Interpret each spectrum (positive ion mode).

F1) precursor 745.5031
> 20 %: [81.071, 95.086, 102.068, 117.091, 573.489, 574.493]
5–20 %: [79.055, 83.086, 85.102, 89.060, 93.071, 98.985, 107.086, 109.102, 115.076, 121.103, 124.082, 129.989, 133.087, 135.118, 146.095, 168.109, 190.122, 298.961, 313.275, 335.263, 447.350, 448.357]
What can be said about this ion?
Likely formula C40H73O10P ([M+H]+, ion C40H74O10P+). Class: Glycerophospholipids. Estimated probability 0.94. Observed at 391 s.
Fragment ions: 79.055 C6H7+; 81.071 C6H9+; 83.086 C6H11+; 85.102 C6H13+; 93.071 C7H9+; 95.086 C7H11+; 98.985 H4O4P+; 107.086 C8H11+; 109.102 C8H13+; 115.076 C6H11O2+; 117.091 C6H13O2+; 313.275 C19H37O3+; 447.350 C28H47O4+; 573.489 C37H65O4+; 574.493 C37H66O4+•

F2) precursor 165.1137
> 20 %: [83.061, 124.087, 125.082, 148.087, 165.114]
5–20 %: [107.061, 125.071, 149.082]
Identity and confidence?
The ion is C8H13N4+. Estimated probability 1.00. Observed at 380 s.
Fragment ions: 83.061 C4H7N2+ (loss of C4H6N2); 107.061 C6H7N2+ (loss of C2H6N2); 124.087 C6H10N3+ (loss of C2H3N); 125.082 C5H9N4+ (loss of C3H4); 148.087 C8H10N3+ (loss of NH3); 149.082 C7H9N4+ (loss of CH4); 165.114 precursor

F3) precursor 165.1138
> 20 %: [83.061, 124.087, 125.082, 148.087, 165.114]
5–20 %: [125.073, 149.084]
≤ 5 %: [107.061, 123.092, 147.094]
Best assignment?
The ion is C8H13N4+. Estimated probability 1.00. Observed at 392 s.
Fragment ions: 83.061 C4H7N2+ (loss of C4H6N2); 107.061 C6H7N2+ (loss of C2H6N2); 123.092 C7H11N2+ (loss of CH2N2); 124.087 C6H10N3+ (loss of C2H3N); 125.082 C5H9N4+ (loss of C3H4); 148.087 C8H10N3+ (loss of NH3); 165.114 precursor

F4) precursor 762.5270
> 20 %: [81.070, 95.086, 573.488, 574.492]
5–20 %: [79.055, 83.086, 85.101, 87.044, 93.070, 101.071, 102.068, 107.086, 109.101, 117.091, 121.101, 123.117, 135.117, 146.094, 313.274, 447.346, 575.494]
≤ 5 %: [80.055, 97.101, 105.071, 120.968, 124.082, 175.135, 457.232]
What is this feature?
PG 34:3, C40H73O10P, [M+NH4]+; phosphatidylglycerol (or its isomer BMP) by its class-specific fragments. Observed at 384 s.
Fragment ions: 79.055 C6H7+; 81.070 C6H9+; 83.086 C6H11+; 85.101 C6H13+; 87.044 C4H7O2+; 93.070 C7H9+; 95.086 C7H11+; 97.101 C7H13+; 107.086 C8H11+; 109.101 C8H13+; 117.091 C6H13O2+; 120.968 C2H2O4P+; 121.101 C9H13+; 123.117 C9H15+; 135.117 C10H15+; 313.274 C19H37O3+; 447.346 C28H47O4+; 573.488 C37H65O4+

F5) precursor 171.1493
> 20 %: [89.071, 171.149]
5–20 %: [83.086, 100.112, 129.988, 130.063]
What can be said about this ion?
Likely formula C9H18N2O ([M+H]+, ion C9H19N2O+). Estimated probability 0.91. Observed at 377 s.
Fragment ions: 83.086 C6H11+ (loss of C3H8N2O); 89.071 C3H9N2O+ (loss of C6H10); 100.112 C6H14N+ (loss of C3H5NO); 171.149 precursor
Ranked candidates for C9H18N2O [M+H]+: 2-amino-N-cyclohexylpropanamide, CC(N)C(=O)NC1CCCCC1 (0.08); 2-(methylamino)-N-(1-methylcyclopentyl)acetamide, CNCC(=O)NC1(C)CCCC1 (0.04); 1-Cyclohexyl-3-ethylurea, CCNC(=O)NC1CCCCC1 (0.04); other (0.84)

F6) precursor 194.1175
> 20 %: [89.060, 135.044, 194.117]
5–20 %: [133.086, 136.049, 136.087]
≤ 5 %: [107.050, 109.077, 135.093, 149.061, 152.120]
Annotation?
The ion is C11H16NO2+. Estimated probability 1.00. Observed at 368 s.
Fragment ions: 135.044 C8H7O2+ (loss of C3H9N); 149.061 C9H9O2+ (loss of C2H7N); 194.117 precursor
Ranked candidates for C11H16NO2 [M]+: (4-carboxyphenyl)methyl-trimethylazanium, C[N+](C)(C)Cc1ccc(C(=O)O)cc1 (0.41); other (0.59)

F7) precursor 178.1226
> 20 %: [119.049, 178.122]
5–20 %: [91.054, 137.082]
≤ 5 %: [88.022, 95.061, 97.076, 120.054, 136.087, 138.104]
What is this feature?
The ion is C11H16NO+. Estimated probability 0.96. Observed at 383 s.
Fragment ions: 91.054 C7H7+ (loss of C4H9NO); 119.049 C8H7O+ (loss of C3H9N); 178.122 precursor

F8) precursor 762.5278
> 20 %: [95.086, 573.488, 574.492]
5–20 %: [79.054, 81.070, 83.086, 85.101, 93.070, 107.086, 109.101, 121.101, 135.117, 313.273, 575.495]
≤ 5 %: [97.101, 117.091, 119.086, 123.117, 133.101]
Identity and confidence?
Fragments are those of a phosphatidylglycerol (or its isomer BMP). Mass fits PG 34:3, C40H73O10P, as [M+NH4]+. Observed at 371 s.
Fragment ions: 79.054 C6H7+; 81.070 C6H9+; 83.086 C6H11+; 85.101 C6H13+; 93.070 C7H9+; 95.086 C7H11+; 97.101 C7H13+; 107.086 C8H11+; 109.101 C8H13+; 117.091 C6H13O2+; 119.086 C9H11+; 121.101 C9H13+; 123.117 C9H15+; 133.101 C10H13+; 135.117 C10H15+; 313.273 C19H37O3+; 573.488 C37H65O4+

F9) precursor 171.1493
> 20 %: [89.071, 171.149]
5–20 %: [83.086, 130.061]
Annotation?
Likely formula C9H18N2O ([M+H]+, ion C9H19N2O+). Estimated probability 0.92. Observed at 371 s.
Fragment ions: 83.086 C6H11+ (loss of C3H8N2O); 89.071 C3H9N2O+ (loss of C6H10); 171.149 precursor
Ranked candidates for C9H18N2O [M+H]+: 2-amino-N-cyclohexylpropanamide, CC(N)C(=O)NC1CCCCC1 (0.08); 2-(methylamino)-N-(1-methylcyclopentyl)acetamide, CNCC(=O)NC1(C)CCCC1 (0.04); 1-Cyclohexyl-3-ethylurea, CCNC(=O)NC1CCCCC1 (0.04); other (0.84)

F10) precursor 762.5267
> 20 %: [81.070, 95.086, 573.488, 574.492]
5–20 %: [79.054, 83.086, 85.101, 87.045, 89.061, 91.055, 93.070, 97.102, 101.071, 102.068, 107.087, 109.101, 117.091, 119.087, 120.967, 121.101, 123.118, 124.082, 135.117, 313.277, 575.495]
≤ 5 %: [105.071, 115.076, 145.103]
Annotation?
phosphatidylglycerol (or its isomer BMP); PG 34:3; C40H73O10P; [M+NH4]+. Observed at 390 s.
Fragment ions: 79.054 C6H7+; 81.070 C6H9+; 83.086 C6H11+; 85.101 C6H13+; 87.045 C4H7O2+; 91.055 C7H7+; 93.070 C7H9+; 95.086 C7H11+; 109.101 C8H13+; 115.076 C6H11O2+; 117.091 C6H13O2+; 121.101 C9H13+; 135.117 C10H15+; 573.488 C37H65O4+

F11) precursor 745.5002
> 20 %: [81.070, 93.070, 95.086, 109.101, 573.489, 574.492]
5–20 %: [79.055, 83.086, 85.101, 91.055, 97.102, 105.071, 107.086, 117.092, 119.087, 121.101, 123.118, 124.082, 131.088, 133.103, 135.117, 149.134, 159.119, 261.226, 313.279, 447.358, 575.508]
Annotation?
Likely formula C40H73O10P ([M+H]+, ion C40H74O10P+). Class: Glycerophospholipids. Estimated probability 0.96. Observed at 366 s.
Fragment ions: 79.055 C6H7+; 81.070 C6H9+; 83.086 C6H11+; 85.101 C6H13+; 91.055 C7H7+; 93.070 C7H9+; 95.086 C7H11+; 107.086 C8H11+; 109.101 C8H13+; 121.101 C9H13+; 135.117 C10H15+; 447.358 C25H52O4P+; 573.489 C37H65O4+

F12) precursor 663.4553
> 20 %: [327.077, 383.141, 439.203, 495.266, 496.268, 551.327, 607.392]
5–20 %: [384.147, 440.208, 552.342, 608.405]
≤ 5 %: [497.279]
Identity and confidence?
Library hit: Tris(2,4-di-tert-butylphenyl)phosphate; C42H63O4P; [M+H]+; CC(C)(C)c1ccc(OP(=O)(Oc2ccc(C(C)(C)C)cc2C(C)(C)C)Oc2ccc(C(C)(C)C)cc2C(C)(C)C)c(C(C)(C)C)c1. Class: Organic phosphoric acids and derivatives. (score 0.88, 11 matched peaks). Observed at 371 s.
Fragment ions: 327.077 C18H16O4P+; 383.141 C22H24O4P+; 439.203 C26H32O4P+; 495.266 C30H40O4P+; 497.279 C30H42O4P+; 551.327 C34H48O4P+; 607.392 C38H56O4P+ (loss of C4H8)

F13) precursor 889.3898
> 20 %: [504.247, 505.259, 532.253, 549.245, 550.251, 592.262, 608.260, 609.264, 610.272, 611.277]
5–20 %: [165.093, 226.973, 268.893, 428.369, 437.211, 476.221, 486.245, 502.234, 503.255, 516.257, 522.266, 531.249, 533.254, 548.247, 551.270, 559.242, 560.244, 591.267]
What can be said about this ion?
No confident match or formula. Observed at 370 s.

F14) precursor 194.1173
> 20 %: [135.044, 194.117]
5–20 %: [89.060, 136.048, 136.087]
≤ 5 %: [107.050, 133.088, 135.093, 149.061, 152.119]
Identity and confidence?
The ion is C11H16NO2+. Estimated probability 1.00. Observed at 375 s.
Fragment ions: 135.044 C8H7O2+ (loss of C3H9N); 194.117 precursor
Ranked candidates for C11H16NO2 [M]+: (4-carboxyphenyl)methyl-trimethylazanium, C[N+](C)(C)Cc1ccc(C(=O)O)cc1 (0.41); other (0.59)

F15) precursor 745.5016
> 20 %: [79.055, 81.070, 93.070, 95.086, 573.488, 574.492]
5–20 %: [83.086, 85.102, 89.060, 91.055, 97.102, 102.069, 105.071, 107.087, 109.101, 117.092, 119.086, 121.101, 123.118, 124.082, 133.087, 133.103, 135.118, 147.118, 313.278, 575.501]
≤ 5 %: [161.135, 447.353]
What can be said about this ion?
Likely formula C40H73O10P ([M+H]+, ion C40H74O10P+). Class: Glycerophospholipids. Estimated probability 0.95. Observed at 372 s.
Fragment ions: 79.055 C6H7+; 81.070 C6H9+; 83.086 C6H11+; 85.102 C6H13+; 91.055 C7H7+; 93.070 C7H9+; 95.086 C7H11+; 97.102 C7H13+; 105.071 C8H9+; 109.101 C8H13+; 119.086 C9H11+; 121.101 C9H13+; 573.488 C37H65O4+; 575.501 C37H67O4+

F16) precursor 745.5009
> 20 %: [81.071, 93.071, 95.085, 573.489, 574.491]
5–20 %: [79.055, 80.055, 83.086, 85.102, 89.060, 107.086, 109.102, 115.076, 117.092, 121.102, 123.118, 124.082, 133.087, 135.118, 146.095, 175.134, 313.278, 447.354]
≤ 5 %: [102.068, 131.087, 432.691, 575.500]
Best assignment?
Likely formula C40H73O10P ([M+H]+, ion C40H74O10P+). Class: Glycerophospholipids. Estimated probability 0.92. Observed at 379 s.
Fragment ions: 79.055 C6H7+; 81.071 C6H9+; 83.086 C6H11+; 85.102 C6H13+; 93.071 C7H9+; 95.085 C7H11+; 107.086 C8H11+; 115.076 C6H11O2+; 121.102 C9H13+; 175.134 C9H19O3+; 573.489 C37H65O4+

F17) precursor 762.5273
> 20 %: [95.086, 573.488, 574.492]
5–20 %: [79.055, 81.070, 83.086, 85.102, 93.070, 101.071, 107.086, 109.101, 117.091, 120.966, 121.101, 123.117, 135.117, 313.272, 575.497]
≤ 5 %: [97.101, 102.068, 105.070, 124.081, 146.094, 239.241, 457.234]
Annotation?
Lipid: PG 34:3 (C40H73O10P, [M+NH4]+). Observed at 378 s.
Fragment ions: 79.055 C6H7+; 81.070 C6H9+; 83.086 C6H11+; 85.102 C6H13+; 93.070 C7H9+; 95.086 C7H11+; 97.101 C7H13+; 105.070 C8H9+; 107.086 C8H11+; 109.101 C8H13+; 117.091 C6H13O2+; 121.101 C9H13+; 123.117 C9H15+; 135.117 C10H15+; 313.272 C19H37O3+; 573.488 C37H65O4+

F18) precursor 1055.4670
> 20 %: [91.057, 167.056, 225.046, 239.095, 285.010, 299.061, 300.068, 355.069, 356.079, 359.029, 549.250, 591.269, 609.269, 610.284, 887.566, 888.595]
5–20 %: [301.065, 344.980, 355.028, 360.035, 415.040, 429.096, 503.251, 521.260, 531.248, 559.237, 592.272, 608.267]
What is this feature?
Unassigned. Observed at 390 s.

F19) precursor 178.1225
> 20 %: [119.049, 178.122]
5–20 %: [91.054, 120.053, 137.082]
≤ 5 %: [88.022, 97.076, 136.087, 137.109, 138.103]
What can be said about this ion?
The ion is C11H16NO+. Estimated probability 0.96. Observed at 377 s.
Fragment ions: 91.054 C7H7+ (loss of C4H9NO); 119.049 C8H7O+ (loss of C3H9N); 178.122 precursor

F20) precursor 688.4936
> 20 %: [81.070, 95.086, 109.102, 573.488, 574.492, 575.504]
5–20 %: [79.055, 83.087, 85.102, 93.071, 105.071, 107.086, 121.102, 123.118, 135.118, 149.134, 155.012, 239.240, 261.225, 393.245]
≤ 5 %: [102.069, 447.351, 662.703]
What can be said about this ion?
The ion is C37H71NO8P+. Class: Glycerophospholipids. Estimated probability 0.97. Observed at 369 s.
Fragment ions: 79.055 C6H7+; 81.070 C6H9+; 93.071 C7H9+; 95.086 C7H11+; 105.071 C8H9+; 107.086 C8H11+; 121.102 C9H13+

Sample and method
Species: Zea mays with Bacillus subtilis
Acquired on: Q-Exactive
Preparation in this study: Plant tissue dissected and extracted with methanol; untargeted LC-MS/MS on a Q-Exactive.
Extract: methanol
Treatment: Bacillus subtilis inoculation
Material: corn plant tissue
Project: Corn-Bacillus Interaction V
Tags: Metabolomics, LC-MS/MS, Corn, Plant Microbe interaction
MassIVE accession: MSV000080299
